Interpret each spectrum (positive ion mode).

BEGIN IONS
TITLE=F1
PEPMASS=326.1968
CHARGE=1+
69.0706 3
72.0813 3
79.0548 3
86.0971 100 C5H12N+
93.0703 2
103.0546 7 C8H7+
107.0496 3
107.0860 27 C8H11+
109.0652 3
121.1014 7 C9H13+
131.0492 4
131.0854 3
132.1021 42 C6H14NO2+ (loss of C11H14O3)
135.0442 3
135.0806 64 C9H11O+ (loss of C8H17NO4)
137.0959 4
145.0282 2
149.0963 46 C10H13O+ (loss of C7H15NO4)
163.0390 19 C9H7O3+ (loss of C8H21NO2)
167.1065 4
177.0909 4
178.0500 13 C9H8NO3+ (loss of C8H20O2)
195.1016 3
220.1701 8 C14H22NO+ (loss of C3H6O4)
262.0460 5
262.1797 8 C16H24NO2+ (loss of CH2O2 + H2O)
266.1749 11 C15H24NO3+ (loss of C2H4O2)
268.1537 2
280.0970 47
280.1912 9 C16H26NO3+ (loss of CH2O2)
308.0926 12
308.1858 30 C17H26NO4+ (loss of H2O)
326.1959 68 C17H28NO5+ (precursor)
END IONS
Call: Ion C17H28NO5+, likely [M+H]+ of C17H27NO5; structure open. Energy setting: 27.5.

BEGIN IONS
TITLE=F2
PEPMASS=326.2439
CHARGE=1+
70.0657 4 C4H8N+
72.0452 3 C3H6NO+
72.0817 7 C4H10N+
84.0815 51 C5H10N+
93.0704 4 C7H9+
98.0604 1
107.0859 5 C8H11+
109.1017 1
114.0918 36 C6H12NO+
115.0870 7 C5H11N2O+
127.0870 11 C6H11N2O+ (loss of C11H21NO2)
131.1179 1
135.1169 4 C10H15+ (loss of C7H17N3O3)
143.1180 72 C7H15N2O+ (loss of C10H17NO2)
157.0973 7 C7H13N2O2+ (loss of C10H19NO)
249.1965 4 C15H25N2O+ (loss of C2H7NO2)
250.1799 4 C15H24NO2+ (loss of C2H8N2O)
265.2269 4
267.2061 1
326.2437 100 C17H32N3O3+ (precursor)
END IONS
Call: The ion is C17H32N3O3+. Energy setting: 27.5.

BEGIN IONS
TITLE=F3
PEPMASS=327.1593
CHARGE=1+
69.0711 3
81.0708 5 C6H9+
99.0450 3 C5H7O2+
109.1021 3 C8H13+
211.1124 13 C15H15O+ (loss of C5H8O3)
224.0849 5
225.0912 7 C15H13O2+ (loss of C5H10O2)
238.0994 14 C16H14O2+•
239.1076 26 C16H15O2+ (loss of C4H8O2)
249.0911 4 C17H13O2+ (loss of C3H10O2)
252.0782 31 C16H12O3+•
253.1591 6 C18H21O+ (loss of C2H2O3)
266.0941 56 C17H14O3+•
267.1017 35 C17H15O3+ (loss of C3H8O)
267.1372 19
281.1540 14 C19H21O2+ (loss of CH2O2)
291.1938 4
309.1497 16 C20H21O3+ (loss of H2O)
327.1585 100 C20H23O4+ (precursor)
END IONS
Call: The ion is C20H23O4+. Energy setting: 27.5.

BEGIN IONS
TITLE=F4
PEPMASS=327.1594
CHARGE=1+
103.0547 8 C8H7+
105.0705 5 C8H9+
107.0495 3
109.0649 2
121.0651 6 C8H9O+
131.0493 21 C9H7O+ (loss of C11H16O3)
133.0650 34 C9H9O+ (loss of C11H14O3)
135.0804 10 C9H11O+ (loss of C11H12O3)
137.0599 100 C8H9O2+ (loss of C12H14O2)
145.0649 6 C10H9O+ (loss of C10H14O3)
147.0803 3
151.0756 14 C9H11O2+ (loss of C11H12O2)
157.0650 3
163.0754 59 C10H11O2+ (loss of C10H12O2)
175.0754 3
203.1066 2
235.1120 3
263.1064 3
295.1330 23 C19H19O3+ (loss of CH4O)
327.1590 33 C20H23O4+ (precursor)
END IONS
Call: The ion is C20H23O4+. Energy setting: 27.5.
Possible structures (probability): Secoisolariciresinol, COc1cc(CC(CO)C(CO)Cc2ccc(O)c(OC)c2)ccc1O as [M+H-2H2O]+ 0.30; COc1ccc2c(c1)CC(C1COc3ccc(OC)cc3C1)CO2 as [M+H]+ 0.03; other 0.67

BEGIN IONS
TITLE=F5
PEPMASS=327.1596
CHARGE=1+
72.0815 3
84.0815 2
103.0548 9 C8H7+
105.0704 5 C8H9+
107.0496 2
109.0653 3
121.0650 6 C8H9O+
122.0365 2
131.0493 21 C9H7O+ (loss of C11H16O3)
133.0650 37 C9H9O+ (loss of C11H14O3)
135.0806 13 C9H11O+ (loss of C11H12O3)
137.0599 100 C8H9O2+ (loss of C12H14O2)
143.1177 4
145.0649 8 C10H9O+ (loss of C10H14O3)
147.0806 3
151.0756 12 C9H11O2+ (loss of C11H12O2)
163.0754 58 C10H11O2+ (loss of C10H12O2)
175.0757 5 C11H11O2+ (loss of C9H12O2)
189.0912 2
203.1072 2
235.1116 3
245.0962 2
263.1073 4
277.0849 2
295.1326 20 C19H19O3+ (loss of CH4O)
309.2292 3
327.1591 31 C20H23O4+ (precursor)
END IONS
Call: The ion is C20H23O4+. Energy setting: 27.5.
Possible structures (probability): Secoisolariciresinol, COc1cc(CC(CO)C(CO)Cc2ccc(O)c(OC)c2)ccc1O as [M+H-2H2O]+ 0.30; COc1ccc2c(c1)CC(C1COc3ccc(OC)cc3C1)CO2 as [M+H]+ 0.03; other 0.67

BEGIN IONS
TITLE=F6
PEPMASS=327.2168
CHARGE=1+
55.0551 10 C4H7+
60.9117 9
67.0551 16 C5H7+
69.0710 15
81.0705 50 C6H9+
83.0862 20 C6H11+
91.8677 12
95.0495 12 C6H7O+
97.1016 59 C7H13+
107.0861 12 C8H11+
111.0454 17
123.0807 17 C8H11O+
125.0964 57 C8H13O+
136.0533 13
163.1119 16 C11H15O+ (loss of C7H16O4)
189.1118 45 C9H17O4+ (loss of C9H14O)
291.1961 100 C18H27O3+ (loss of 2 H2O)
309.2059 87 C18H29O4+ (loss of H2O)
END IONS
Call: The ion is C18H31O5+. Energy setting: 27.5.

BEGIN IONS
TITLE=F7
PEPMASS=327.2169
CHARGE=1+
55.9838 9
67.0549 15 C5H7+
67.9728 10
69.0707 9 C5H9+
79.0547 15 C6H7+
81.0706 42 C6H9+
93.0705 39 C7H9+
94.8774 9
95.0862 57 C7H11+
105.0702 14 C8H9+
107.0860 19 C8H11+
121.1015 63 C9H13+
131.0856 11 C10H11+ (loss of C8H20O5)
133.1013 16 C10H13+ (loss of C8H18O5)
135.0804 14 C9H11O+ (loss of C9H20O4)
135.1170 19 C10H15+ (loss of C8H16O5)
145.1014 17 C11H13+ (loss of C7H18O5)
159.1168 15 C12H15+ (loss of C6H16O5)
177.8997 11
180.1731 10
207.1014 44
263.2008 22 C17H27O2+ (loss of CH2O2 + H2O)
273.1849 65 C18H25O2+ (loss of 3 H2O)
291.1968 100 C18H27O3+ (loss of 2 H2O)
309.2062 56 C18H29O4+ (loss of H2O)
END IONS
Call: The ion is C18H31O5+. Energy setting: 27.5.

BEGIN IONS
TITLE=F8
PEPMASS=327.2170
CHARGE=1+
67.0552 15 C5H7+
79.0551 11 C6H7+
79.9269 9
81.0342 15 C5H5O+
81.0705 23 C6H9+
83.0862 12 C6H11+
91.0548 10 C7H7+
93.0709 11 C7H9+
95.0860 100 C7H11+
105.0703 13 C8H9+
109.1016 11 C8H13+
121.0648 12 C8H9O+
141.0909 16 C8H13O2+ (loss of C10H18O3)
151.1109 13
181.1228 18 C11H17O2+ (loss of C7H14O3)
263.1999 15
281.2106 19
309.2062 12 C18H29O4+ (loss of H2O)
327.2155 84 C18H31O5+ (precursor)
END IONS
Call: The ion is C18H31O5+. Energy setting: 27.5.

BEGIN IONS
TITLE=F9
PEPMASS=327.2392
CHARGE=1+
70.0507 1
70.0658 1
72.0452 1
72.0815 3 C4H10N+
84.0559 1 C3H6N3+
84.0814 2 C5H10N+
95.8737 1
114.0916 9 C6H12NO+
131.1185 1 C6H15N2O+ (loss of C10H16N2O2)
136.1121 4 C9H14N+ (loss of C7H17N3O3)
137.0966 1
143.1180 10 C7H15N2O+ (loss of C9H16N2O2)
154.1224 2 C9H16NO+ (loss of C7H15N3O2)
156.1137 2 C7H14N3O+ (loss of C9H17NO2)
173.1401 1 C7H17N4O+ (loss of C9H14O2)
197.1396 3 C9H17N4O+ (loss of C7H14O2)
223.1544 1
238.1788 2 C12H22N4O+•
239.1866 5 C12H23N4O+ (loss of C4H8O2)
291.2167 4
309.2283 22 C16H29N4O2+ (loss of H2O)
327.2390 100 C16H31N4O3+ (precursor)
END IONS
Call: Ion C16H31N4O3+, likely [M+H]+ of C16H30N4O3; structure open. Energy setting: 27.5.

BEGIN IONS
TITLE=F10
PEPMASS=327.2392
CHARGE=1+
55.0188 1
67.0549 2 C5H7+
72.0815 1
83.0499 6 C5H7O+
84.0813 3 C5H10N+
85.0655 3 C5H9O+
93.0705 5 C7H9+
95.0497 2 C6H7O+
95.0860 3 C7H11+
97.0653 1
109.1016 9 C8H13+
113.1079 4 C6H13N2+
114.0918 7 C6H12NO+
115.0870 1
119.0856 2 C9H11+
136.1126 1
137.0963 24 C9H13O+ (loss of C7H18N4O2)
143.1181 9 C7H15N2O+ (loss of C9H16N2O2)
154.1225 2 C9H16NO+ (loss of C7H15N3O2)
155.1068 30 C9H15O2+ (loss of C7H16N4O)
156.1133 7 C7H14N3O+ (loss of C9H17NO2)
173.1398 34 C7H17N4O+ (loss of C9H14O2)
237.1713 1
291.2179 1
309.2283 7 C16H29N4O2+ (loss of H2O)
327.2391 100 C16H31N4O3+ (precursor)
END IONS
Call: Ion C16H31N4O3+, likely [M+H]+ of C16H30N4O3; structure open. Energy setting: 27.5.

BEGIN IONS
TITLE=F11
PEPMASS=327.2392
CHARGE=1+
72.0450 2 C3H6NO+
72.0817 3 C4H10N+
84.0815 16 C5H10N+
113.1075 2 C6H13N2+
114.0917 27 C6H12NO+
115.0867 2 C5H11N2O+
136.1122 4 C9H14N+ (loss of C7H17N3O3)
137.0958 2 C9H13O+ (loss of C7H18N4O2)
143.1180 49 C7H15N2O+ (loss of C9H16N2O2)
154.1227 5 C9H16NO+ (loss of C7H15N3O2)
156.1129 4 C7H14N3O+ (loss of C9H17NO2)
173.1400 5 C7H17N4O+ (loss of C9H14O2)
196.1446 2
223.1554 4 C11H19N4O+ (loss of C5H12O2)
251.1757 2
253.1659 2
291.2182 4 C16H27N4O+ (loss of 2 H2O)
309.2283 39 C16H29N4O2+ (loss of H2O)
310.2126 5 C16H28N3O3+ (loss of NH3)
327.2389 100 C16H31N4O3+ (precursor)
END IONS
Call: Ion C16H31N4O3+, likely [M+H]+ of C16H30N4O3; structure open. Energy setting: 27.5.

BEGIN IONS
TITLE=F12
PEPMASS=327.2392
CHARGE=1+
72.0452 1
72.0815 3 C4H10N+
84.0815 14 C5H10N+
98.0602 1
113.1077 1
114.0917 27 C6H12NO+
115.0870 2
136.1124 3 C9H14N+ (loss of C7H17N3O3)
137.0598 2
137.0963 2
143.1181 44 C7H15N2O+ (loss of C9H16N2O2)
154.1229 4 C9H16NO+ (loss of C7H15N3O2)
156.1133 3 C7H14N3O+ (loss of C9H17NO2)
173.1403 2 C7H17N4O+ (loss of C9H14O2)
223.1553 4 C11H19N4O+ (loss of C5H12O2)
251.1748 2
291.2175 4 C16H27N4O+ (loss of 2 H2O)
309.1951 1
309.2290 37 C16H29N4O2+ (loss of H2O)
309.2643 1
310.2127 5 C16H28N3O3+ (loss of NH3)
327.2391 100 C16H31N4O3+ (precursor)
END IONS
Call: Ion C16H31N4O3+, likely [M+H]+ of C16H30N4O3; structure open. Energy setting: 27.5.

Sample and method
Source given for the study: Selaginella moellendorffii
Instrument: Q Exactive
Project: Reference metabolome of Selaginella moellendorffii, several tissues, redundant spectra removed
